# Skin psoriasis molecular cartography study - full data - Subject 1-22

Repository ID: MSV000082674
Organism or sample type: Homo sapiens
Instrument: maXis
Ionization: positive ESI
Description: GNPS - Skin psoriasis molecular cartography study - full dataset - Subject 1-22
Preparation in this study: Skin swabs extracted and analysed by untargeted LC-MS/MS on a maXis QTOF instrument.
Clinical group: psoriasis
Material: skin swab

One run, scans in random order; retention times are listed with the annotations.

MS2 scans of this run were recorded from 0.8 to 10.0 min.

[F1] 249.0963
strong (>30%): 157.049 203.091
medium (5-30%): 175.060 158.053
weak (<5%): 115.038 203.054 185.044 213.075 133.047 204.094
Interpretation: Likely formula C10H16O7 ([M+H]+, ion C10H17O7+). Class: Carboxylic acids and derivatives. Elutes at 2.9 min.
Annotated peaks: m/z 115.038 C5H7O3+; m/z 157.049 C7H9O4+; m/z 175.060 C7H11O5+; m/z 203.054 C8H11O6+; m/z 203.091 C9H15O5+
Chance of each structure for C10H16O7 [M+H]+: 23% CCOC(=O)CC(O)(CC(=O)OCC)C(=O)O; 23% 5-ethoxy-3-ethoxycarbonyl-3-hydroxy-5-oxopentanoic acid, CCOC(=O)CC(O)(CC(=O)O)C(=O)OCC; 54% something else

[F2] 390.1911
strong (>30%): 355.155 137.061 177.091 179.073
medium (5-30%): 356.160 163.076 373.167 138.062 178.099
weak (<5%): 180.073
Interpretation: Composition C21H28NO6+; not identified further. Class: Diarylheptanoids. Elutes at 4.2 min.
Annotated peaks: m/z 163.076 C10H11O2+; m/z 177.091 C11H13O2+; m/z 179.073 C13H9N+•; m/z 355.155 C21H23O5+

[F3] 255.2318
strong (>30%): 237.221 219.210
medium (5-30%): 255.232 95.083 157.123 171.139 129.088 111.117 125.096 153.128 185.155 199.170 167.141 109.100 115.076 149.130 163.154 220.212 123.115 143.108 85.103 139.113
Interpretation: Composition C16H31O2+; not identified further. Elutes at 7.1 min.
Annotated peaks: m/z 109.100 C8H13+; m/z 111.117 C8H15+; m/z 115.076 C6H11O2+; m/z 125.096 C8H13O+; m/z 153.128 C10H17O+; m/z 157.123 C9H17O2+; m/z 171.139 C10H19O2+; m/z 185.155 C11H21O2+; m/z 199.170 C12H23O2+; m/z 219.210 C16H27+; m/z 237.221 C16H29O+; m/z 255.232 precursor

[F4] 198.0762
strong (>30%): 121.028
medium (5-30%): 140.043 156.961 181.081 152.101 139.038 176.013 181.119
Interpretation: Composition C9H12NO4+; not identified further. Elutes at 3.0 min.
Annotated peaks: m/z 121.028 C7H5O2+; m/z 139.038 C7H7O3+

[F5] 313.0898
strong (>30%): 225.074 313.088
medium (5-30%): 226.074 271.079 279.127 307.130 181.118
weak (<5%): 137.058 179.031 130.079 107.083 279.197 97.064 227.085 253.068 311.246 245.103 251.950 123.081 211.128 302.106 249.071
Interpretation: Likely formula C12H18O8 ([M+Na]+, ion C12H18NaO8+). Class: Carboxylic acids and derivatives. Elutes at 3.6 min.
Annotated peaks: m/z 97.064 C6H9O+; m/z 137.058 C6H10NaO2+; m/z 179.031 C7H8NaO4+; m/z 225.074 C9H14NaO5+; m/z 245.103 C11H17O6+; m/z 253.068 C10H14NaO6+; m/z 271.079 C10H16NaO7+; m/z 313.088 precursor
Chance of each structure for C12H18O8 [M+Na]+: 18% CCOC(=O)CC(O)(CC(=O)OCC)C(=O)OC(C)=O; 8% CCOC(=O)CC(O)(CC(=O)OC(C)=O)C(=O)OCC; 8% 3-acetyloxy-5-ethoxy-3-ethoxycarbonyl-5-oxopentanoic acid, CCOC(=O)CC(CC(=O)O)(OC(C)=O)C(=O)OCC; 3% triethyl acetyloxymethanetricarboxylate, CCOC(=O)C(OC(C)=O)(C(=O)OCC)C(=O)OCC; 63% something else

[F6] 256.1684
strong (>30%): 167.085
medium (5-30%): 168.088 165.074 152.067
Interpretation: Composition C17H22NO+; not identified further. Class: Benzene and substituted derivatives. Elutes at 3.7 min.
Annotated peaks: m/z 167.085 C13H11+

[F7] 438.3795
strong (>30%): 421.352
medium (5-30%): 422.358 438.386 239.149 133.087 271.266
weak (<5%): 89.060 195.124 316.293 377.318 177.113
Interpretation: Likely formula C23H48O6 ([M+NH4]+, ion C23H52NO6+). Class: Organooxygen compounds. Elutes at 6.9 min.
Annotated peaks: m/z 239.149 C10H23O6+; m/z 421.352 C23H49O6+
Chance of each structure for C23H48O6 [M+NH4]+: 37% 2-[2-[2-[2-(2-tridecoxyethoxy)ethoxy]ethoxy]ethoxy]ethanol, CCCCCCCCCCCCCOCCOCCOCCOCCOCCO; 3% CCCCCCCCCCC(C)COCCOCCOCCOCCOCCO (in silico); 60% something else

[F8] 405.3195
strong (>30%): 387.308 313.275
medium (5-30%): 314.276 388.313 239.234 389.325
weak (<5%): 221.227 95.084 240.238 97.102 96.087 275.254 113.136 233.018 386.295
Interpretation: Likely formula C22H44O6 ([M+H]+, ion C22H45O6+). Class: Glycerolipids. Elutes at 6.8 min.
Annotated peaks: m/z 221.227 C16H29+; m/z 313.275 C19H37O3+; m/z 387.308 C22H43O5+
Chance of each structure for C22H44O6 [M+H]+: 45% [3-(2,3-dihydroxypropoxy)-2-hydroxypropyl] hexadecanoate, CCCCCCCCCCCCCCCC(=O)OCC(O)COCC(O)CO; 55% something else

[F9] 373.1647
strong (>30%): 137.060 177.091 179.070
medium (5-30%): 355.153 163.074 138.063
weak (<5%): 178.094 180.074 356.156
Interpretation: Tetrahydrocurcumin, C21H24O6, [M+H]+, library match (level 2). SMILES COc1cc(CCC(=O)CC(=O)CCc2ccc(O)c(OC)c2)ccc1O. Belongs to Diarylheptanoids. Elutes at 4.9 min.
Annotated peaks: m/z 137.060 C8H9O2+ from *Cc1ccc(O)c(OC)c1; m/z 163.074 C10H11O2+; m/z 177.091 C11H13O2+; m/z 179.070 C10H11O3+ from *C(=O)CCc1ccc(O)c(OC)c1; m/z 355.153 C21H23O5+

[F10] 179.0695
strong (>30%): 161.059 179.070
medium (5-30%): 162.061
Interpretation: Composition C10H11O3+; not identified further. Class: Cinnamic acids and derivatives. May be an in-source fragment. Elutes at 7.2 min.
Annotated peaks: m/z 161.059 C10H9O2+; m/z 179.070 precursor

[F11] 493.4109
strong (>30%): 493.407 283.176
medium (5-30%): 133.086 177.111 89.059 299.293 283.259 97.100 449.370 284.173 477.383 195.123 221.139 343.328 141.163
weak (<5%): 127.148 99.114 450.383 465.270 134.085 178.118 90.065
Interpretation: Likely formula C27H56O7 ([M+H]+, ion C27H57O7+). Class: Organooxygen compounds. Elutes at 7.5 min.
Annotated peaks: m/z 97.100 C7H13+; m/z 127.148 C9H19+; m/z 141.163 C10H21+; m/z 195.123 C8H19O5+; m/z 283.176 C12H27O7+; m/z 299.293 C19H39O2+; m/z 493.407 precursor
Chance of each structure for C27H56O7 [M+H]+: 45% CCCCCCCCCCCCCCCOCCOCCOCCOCCOCCOCCO; 4% CC(C)CCCC(C)CCCC(C)CCOCCOCCOCCOCCOCCOCCO; 51% something else

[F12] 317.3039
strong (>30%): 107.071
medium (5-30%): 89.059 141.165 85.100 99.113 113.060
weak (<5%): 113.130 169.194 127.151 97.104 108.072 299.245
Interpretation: Likely formula C19H40O3 ([M+H]+, ion C19H41O3+). Elutes at 7.6 min.
Annotated peaks: m/z 85.100 C6H13+; m/z 107.071 C4H11O3+; m/z 169.194 C12H25+
Chance of each structure for C19H40O3 [M+H]+: 50% 2-(2-pentadecoxyethoxy)ethanol, CCCCCCCCCCCCCCCOCCOCCO; 4% 2-[2-(3,7,11-trimethyldodecoxy)ethoxy]ethanol, CC(C)CCCC(C)CCCC(C)CCOCCOCCO; 46% something else

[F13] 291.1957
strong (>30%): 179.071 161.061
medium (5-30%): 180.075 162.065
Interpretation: Best structure, with high confidence: Octinoxate, CCCCC(CC)COC(=O)C=Cc1ccc(OC)cc1 (C18H26O3, [M+H]+). Class: Cinnamic acids and derivatives. Elutes at 7.1 min.
Annotated peaks: m/z 161.061 C10H9O2+ from *C(=O)C=Cc1ccc(OC)cc1; m/z 179.071 C10H11O3+ from *OC(=O)C=Cc1ccc(OC)cc1
Chance of each structure for C18H26O3 [M+H]+: 100% Octinoxate, CCCCC(CC)COC(=O)C=Cc1ccc(OC)cc1; 0% something else

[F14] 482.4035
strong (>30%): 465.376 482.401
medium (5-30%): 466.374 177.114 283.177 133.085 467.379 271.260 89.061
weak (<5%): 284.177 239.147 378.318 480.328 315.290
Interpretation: Composition C25H56NO7+; not identified further. Class: Organooxygen compounds. Elutes at 6.9 min.
Annotated peaks: m/z 283.177 C12H27O7+; m/z 465.376 C25H53O7+; m/z 466.374 C24H52NO7+; m/z 482.401 precursor

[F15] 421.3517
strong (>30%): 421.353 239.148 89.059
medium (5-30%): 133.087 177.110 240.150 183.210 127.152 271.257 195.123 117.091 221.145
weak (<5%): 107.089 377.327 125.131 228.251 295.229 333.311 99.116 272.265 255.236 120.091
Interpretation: Likely formula C23H48O6 ([M+H]+, ion C23H49O6+). Class: Organooxygen compounds. Elutes at 6.9 min.
Annotated peaks: m/z 99.116 C7H15+; m/z 117.091 C6H13O2+; m/z 183.210 C13H27+; m/z 195.123 C8H19O5+; m/z 239.148 C10H23O6+; m/z 377.327 C21H45O5+; m/z 421.353 precursor
Chance of each structure for C23H48O6 [M+H]+: 46% 2-[2-[2-[2-(2-tridecoxyethoxy)ethoxy]ethoxy]ethoxy]ethanol, CCCCCCCCCCCCCOCCOCCOCCOCCOCCO; 4% CC(C)CC(C)CC(C)CC(C)COCCOCCOCCOCCOCCO; 3% CC(C)CC(C)CCCC(C)CCOCCOCCOCCOCCOCCO; 47% something else

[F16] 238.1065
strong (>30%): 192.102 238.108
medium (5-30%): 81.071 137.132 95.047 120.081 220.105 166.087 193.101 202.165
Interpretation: Likely formula C12H15NO4 ([M+H]+, ion C12H16NO4+). Elutes at 3.0 min.
Annotated peaks: m/z 81.071 C6H9+; m/z 120.081 C8H10N+; m/z 166.087 C9H12NO2+; m/z 192.102 C11H14NO2+; m/z 238.108 precursor
Chance of each structure for C12H15NO4 [M+H]+: 10% 3-hydroxypropionyl phenylalanine, O=C(CCO)NC(Cc1ccccc1)C(=O)O; 4% N-lactoyl-phenylalanine, CC(O)C(=O)NC(Cc1ccccc1)C(=O)O; 86% something else

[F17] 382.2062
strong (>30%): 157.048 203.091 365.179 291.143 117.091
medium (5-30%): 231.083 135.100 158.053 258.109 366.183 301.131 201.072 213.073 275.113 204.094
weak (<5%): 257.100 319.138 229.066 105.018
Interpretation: Likely formula C16H28O9 ([M+NH4]+, ion C16H32NO9+). Class: Carboxylic acids and derivatives. Elutes at 4.0 min.
Annotated peaks: m/z 117.091 C6H13O2+; m/z 135.100 C6H15O3+; m/z 157.048 C7H9O4+; m/z 203.091 C9H15O5+; m/z 291.143 C13H23O7+; m/z 319.138 C14H23O8+; m/z 365.179 C16H29O9+

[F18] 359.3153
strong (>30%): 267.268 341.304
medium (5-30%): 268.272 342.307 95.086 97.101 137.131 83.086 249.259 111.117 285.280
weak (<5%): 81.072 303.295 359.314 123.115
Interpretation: Composition C21H43O4+; not identified further. Class: Glycerolipids. Elutes at 7.7 min.
Annotated peaks: m/z 83.086 C6H11+; m/z 95.086 C7H11+; m/z 97.101 C7H13+; m/z 111.117 C8H15+; m/z 249.259 C18H33+; m/z 267.268 C18H35O+; m/z 285.280 C18H37O2+; m/z 341.304 C21H41O3+; m/z 359.314 precursor

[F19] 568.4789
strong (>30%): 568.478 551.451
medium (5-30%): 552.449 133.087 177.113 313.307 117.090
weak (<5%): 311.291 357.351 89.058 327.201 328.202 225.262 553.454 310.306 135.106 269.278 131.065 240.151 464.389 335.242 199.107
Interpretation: Composition C30H66NO8+; not identified further. Class: Organooxygen compounds. Elutes at 7.8 min.
Annotated peaks: m/z 117.090 C6H13O2+; m/z 327.201 C14H31O8+; m/z 551.451 C30H63O8+; m/z 552.449 C29H62NO8+; m/z 568.478 precursor

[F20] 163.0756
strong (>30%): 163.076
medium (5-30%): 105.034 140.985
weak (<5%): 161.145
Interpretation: Likely formula C10H10O2 ([M+H]+, ion C10H11O2+). Elutes at 4.1 min.
Annotated peaks: m/z 105.034 C7H5O+; m/z 163.076 precursor
Chance of each structure for C10H10O2 [M+H]+: 30% Benzoylacetone, CC(=O)CC(=O)c1ccccc1; 13% Allyl benzoate, C=CCOC(=O)c1ccccc1; 9% [6-(2-methoxyethenyl)cyclohexa-2,4-dien-1-ylidene]methanone, COC=CC1C=CC=CC1=C=O; 48% something else

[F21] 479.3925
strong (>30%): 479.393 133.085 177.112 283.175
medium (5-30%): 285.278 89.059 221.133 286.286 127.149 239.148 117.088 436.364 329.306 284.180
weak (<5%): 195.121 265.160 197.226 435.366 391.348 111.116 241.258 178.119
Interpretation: Likely formula C26H54O7 ([M+H]+, ion C26H55O7+). Class: Organooxygen compounds. Elutes at 7.2 min.
Annotated peaks: m/z 111.116 C8H15+; m/z 195.121 C8H19O5+; m/z 197.226 C14H29+; m/z 239.148 C10H23O6+; m/z 283.175 C12H27O7+; m/z 285.278 C18H37O2+; m/z 329.306 C20H41O3+; m/z 435.366 C24H51O6+; m/z 479.393 precursor
Chance of each structure for C26H54O7 [M+H]+: 47% 3,6,9,12,15,18-Hexaoxadotriacontan-1-ol, CCCCCCCCCCCCCCOCCOCCOCCOCCOCCOCCO; 53% something else

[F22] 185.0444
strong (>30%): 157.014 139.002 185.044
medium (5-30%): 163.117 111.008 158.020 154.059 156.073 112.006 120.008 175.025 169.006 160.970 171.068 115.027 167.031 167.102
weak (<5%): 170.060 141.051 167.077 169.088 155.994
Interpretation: Likely formula C8H8O5 ([M+H]+, ion C8H9O5+). Elutes at 2.8 min.
Annotated peaks: m/z 111.008 C5H3O3+; m/z 157.014 C6H5O5+; m/z 158.020 C6H6O5+•; m/z 185.044 precursor

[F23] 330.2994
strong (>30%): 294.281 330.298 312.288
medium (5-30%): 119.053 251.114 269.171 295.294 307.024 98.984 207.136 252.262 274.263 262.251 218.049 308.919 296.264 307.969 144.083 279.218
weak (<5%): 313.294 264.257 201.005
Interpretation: Composition C19H40NO3+; not identified further. Elutes at 5.1 min.
Annotated peaks: m/z 262.251 C18H32N+; m/z 294.281 C19H36NO+; m/z 312.288 C19H38NO2+; m/z 330.298 precursor
Chance of each structure for C19H39NO3 [M+H]+: 11% Penaresidin A, CCC(C)C(O)CCCCCCCCCCC1NC(CO)C1O; 7% Penaresidin B, CC(C)CC(O)CCCCCCCCCCC1NC(CO)C1O; 5% 3,4-dihydroxy-N-pentadecylbutanamide, CCCCCCCCCCCCCCCNC(=O)CC(O)CO; 4% CCCCCCCCCCCCCCC(O)CC(=O)NCCO (in silico); 73% something else

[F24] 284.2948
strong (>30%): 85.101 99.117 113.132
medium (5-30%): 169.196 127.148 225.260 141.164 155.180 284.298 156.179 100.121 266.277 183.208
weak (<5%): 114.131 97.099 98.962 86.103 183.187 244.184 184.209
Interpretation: Composition C18H38NO+; not identified further. Elutes at 7.9 min.
Annotated peaks: m/z 85.101 C6H13+; m/z 99.117 C7H15+; m/z 113.132 C8H17+; m/z 127.148 C9H19+; m/z 141.164 C10H21+; m/z 155.180 C11H23+; m/z 284.298 precursor

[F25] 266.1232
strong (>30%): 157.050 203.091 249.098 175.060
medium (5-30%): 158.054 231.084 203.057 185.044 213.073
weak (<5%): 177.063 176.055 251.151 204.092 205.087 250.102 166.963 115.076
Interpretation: Likely formula C10H16O7 ([M+NH4]+, ion C10H20NO7+). Elutes at 2.9 min.
Annotated peaks: m/z 157.050 C7H9O4+; m/z 175.060 C7H11O5+; m/z 176.055 C6H10NO5+; m/z 185.044 C8H9O5+; m/z 203.091 C9H15O5+; m/z 249.098 C10H17O7+
Chance of each structure for C10H16O7 [M+NH4]+: 16% CCOC(=O)CC(O)(CC(=O)OCC)C(=O)O; 16% 5-ethoxy-3-ethoxycarbonyl-3-hydroxy-5-oxopentanoic acid, CCOC(=O)CC(O)(CC(=O)O)C(=O)OCC; 3% 3-ethoxy-3-ethoxycarbonylpentanedioic acid, CCOC(=O)C(CC(=O)O)(CC(=O)O)OCC; 65% something else

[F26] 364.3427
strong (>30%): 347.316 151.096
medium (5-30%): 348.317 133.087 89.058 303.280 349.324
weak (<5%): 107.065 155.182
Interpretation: Likely formula C20H42O4 ([M+NH4]+, ion C20H46NO4+). Class: Organooxygen compounds. Elutes at 7.3 min.
Annotated peaks: m/z 151.096 C6H15O4+; m/z 347.316 C20H43O4+
Chance of each structure for C20H42O4 [M+NH4]+: 47% 2-[2-(2-tetradecoxyethoxy)ethoxy]ethanol, CCCCCCCCCCCCCCOCCOCCOCCO; 53% something else
